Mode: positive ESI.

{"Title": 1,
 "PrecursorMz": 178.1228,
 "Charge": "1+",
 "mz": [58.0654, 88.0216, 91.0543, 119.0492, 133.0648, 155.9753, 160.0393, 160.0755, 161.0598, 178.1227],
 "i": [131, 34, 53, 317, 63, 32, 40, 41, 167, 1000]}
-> Composition C11H16NO+; not identified further. (p = 0.96). RT 2.9 min.
Chance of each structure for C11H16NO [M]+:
  (2-formylphenyl)methyl-trimethylazanium, C[N+](C)(C)Cc1ccccc1C=O (0.25)
  trimethyl(phenacyl)azanium, C[N+](C)(C)CC(=O)c1ccccc1 (0.04)
  (3-formylphenyl)methyl-trimethylazanium, C[N+](C)(C)Cc1cccc(C=O)c1 (0.03)
  not listed (0.68)
Fragment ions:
  58.0654 = C3H8N+
  91.0543 = C7H7+
  119.0492 = C8H7O+
  133.0648 = C9H9O+
  178.1227 = C11H16NO+ (precursor)

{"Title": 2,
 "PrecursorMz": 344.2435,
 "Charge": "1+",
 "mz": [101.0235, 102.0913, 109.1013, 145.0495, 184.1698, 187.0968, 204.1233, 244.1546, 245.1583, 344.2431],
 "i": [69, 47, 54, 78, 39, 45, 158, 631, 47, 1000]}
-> C18H34NO5+; most likely C18H33NO5 as [M+H]+. No structure assigned. Class: Fatty Acyls. (p = 0.97). RT 3.1 min.
Chance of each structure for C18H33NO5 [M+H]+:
  CC(C)OC(=O)CCC(=O)OCCN1C(C)(C)CC(O)CC1(C)C (in silico) (0.08)
  COC(C)C(=O)CCC(=O)OCCN1C(C)(C)CC(O)CC1(C)C (0.06)
  CCCOC(=O)CCC(=O)OCCN1C(C)(C)CC(O)CC1(C)C (in silico) (0.04)
  not listed (0.82)
Fragment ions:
  101.0235 = C4H5O3+
  102.0913 = C5H12NO+
  109.1013 = C8H13+
  145.0495 = C6H9O4+
  184.1698 = C11H22NO+
  187.0968 = C9H15O4+
  204.1233 = C9H18NO4+
  244.1546 = C12H22NO4+
  344.2431 = C18H34NO5+ (precursor)

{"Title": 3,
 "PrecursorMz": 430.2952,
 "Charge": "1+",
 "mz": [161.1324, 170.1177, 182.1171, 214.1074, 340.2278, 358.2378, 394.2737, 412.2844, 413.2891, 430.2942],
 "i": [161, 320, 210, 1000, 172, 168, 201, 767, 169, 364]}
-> [M+H]+ of C26H39NO4; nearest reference CCC(C)c1c(O)c(C(=O)C2C3C(C)CC(C)CC3C=CC2C2(C)OC2C)c(O)n1C, or a close isomer. RT 3.0 min.
Fragment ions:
  161.1324 = C12H17+
  170.1177 = C9H16NO2+
  182.1171 = C10H16NO2+
  214.1074 = C10H16NO4+
  340.2278 = C22H30NO2+
  358.2378 = C22H32NO3+
  394.2737 = C26H36NO2+
  412.2844 = C26H38NO3+
  430.2942 = C26H40NO4+ (precursor)

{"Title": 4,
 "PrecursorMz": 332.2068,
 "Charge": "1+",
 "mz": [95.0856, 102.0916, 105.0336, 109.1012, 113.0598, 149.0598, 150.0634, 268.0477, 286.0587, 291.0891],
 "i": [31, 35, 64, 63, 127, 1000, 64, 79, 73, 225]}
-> Composition C16H30NO6+; not identified further. This ion alone may not settle the call. (p = 0.93). RT 3.1 min.
Fragment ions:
  105.0336 = C7H5O+
  109.1012 = C8H13+
  113.0598 = C6H9O2+
  149.0598 = C9H9O2+

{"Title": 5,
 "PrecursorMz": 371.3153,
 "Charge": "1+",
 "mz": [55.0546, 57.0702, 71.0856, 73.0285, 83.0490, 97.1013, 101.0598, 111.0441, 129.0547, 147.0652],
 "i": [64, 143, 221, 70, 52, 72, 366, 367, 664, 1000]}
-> Level 2: Di(2-ethylhexyl) adipate | C22H42O4 | [M+H]+ | CCC(CCCC)COC(=O)CCCCC(=O)OCC(CC)CCCC No standard was run, so an isomer is possible. Belongs to Lipids and lipid-like molecules > Fatty Acyls. RT 3.0 min.
Fragment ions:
  55.0546 = C4H7+
  57.0702 = C4H9+ from *CCCC
  71.0856 = C5H11+
  101.0598 = C5H9O2+
  111.0441 = C6H7O2+
  129.0547 = C6H9O3+
  147.0652 = C6H11O4+

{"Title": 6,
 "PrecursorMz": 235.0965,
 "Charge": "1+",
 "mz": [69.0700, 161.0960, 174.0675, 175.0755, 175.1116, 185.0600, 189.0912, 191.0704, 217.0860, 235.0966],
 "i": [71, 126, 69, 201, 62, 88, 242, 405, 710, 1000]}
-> Composition C13H15O4+; not identified further. (p = 1.00). RT 2.9 min.
Fragment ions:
  69.0700 = C5H9+
  161.0960 = C11H13O+
  175.0755 = C11H11O2+
  185.0600 = C12H9O2+
  189.0912 = C12H13O2+
  191.0704 = C11H11O3+
  217.0860 = C13H13O3+
  235.0966 = C13H15O4+ (precursor)

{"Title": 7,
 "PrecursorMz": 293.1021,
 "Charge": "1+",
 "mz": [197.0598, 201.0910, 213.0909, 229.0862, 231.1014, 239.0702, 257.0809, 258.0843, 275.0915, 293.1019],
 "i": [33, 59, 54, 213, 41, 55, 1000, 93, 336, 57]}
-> Level 2: Altenuene | C15H16O6 | [M+H]+ | COc1cc(O)c2c(c1)C1=CC(O)C(O)CC1(C)OC2=O. (Organoheterocyclic compounds > Benzopyrans). RT 3.1 min.
Fragment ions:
  197.0598 = C13H9O2+
  201.0910 = C13H13O2+
  213.0909 = C14H13O2+
  229.0862 = C14H13O3+
  231.1014 = C14H15O3+
  239.0702 = C15H11O3+
  257.0809 = C15H13O4+
  275.0915 = C15H15O5+
  293.1019 = C15H17O6+ (precursor)

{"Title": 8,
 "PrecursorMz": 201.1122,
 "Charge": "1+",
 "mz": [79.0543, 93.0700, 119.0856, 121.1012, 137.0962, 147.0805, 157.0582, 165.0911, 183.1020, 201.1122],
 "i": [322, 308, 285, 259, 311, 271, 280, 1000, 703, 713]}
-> Composition C10H17O4+; not identified further. (p = 1.00). RT 2.9 min.
Fragment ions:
  79.0543 = C6H7+
  93.0700 = C7H9+
  119.0856 = C9H11+
  121.1012 = C9H13+
  137.0962 = C9H13O+
  147.0805 = C10H11O+
  165.0911 = C10H13O2+
  183.1020 = C10H15O3+
  201.1122 = C10H17O4+ (precursor)

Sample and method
Source: Alternaria
Mass spectrometer: Q Exactive
Preparation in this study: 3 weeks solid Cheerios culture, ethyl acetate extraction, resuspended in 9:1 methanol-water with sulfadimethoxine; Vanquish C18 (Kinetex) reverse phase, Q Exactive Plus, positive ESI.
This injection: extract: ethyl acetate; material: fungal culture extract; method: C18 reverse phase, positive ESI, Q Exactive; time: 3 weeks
Title: Chemical and Genetic Fungal Diversity
Accession: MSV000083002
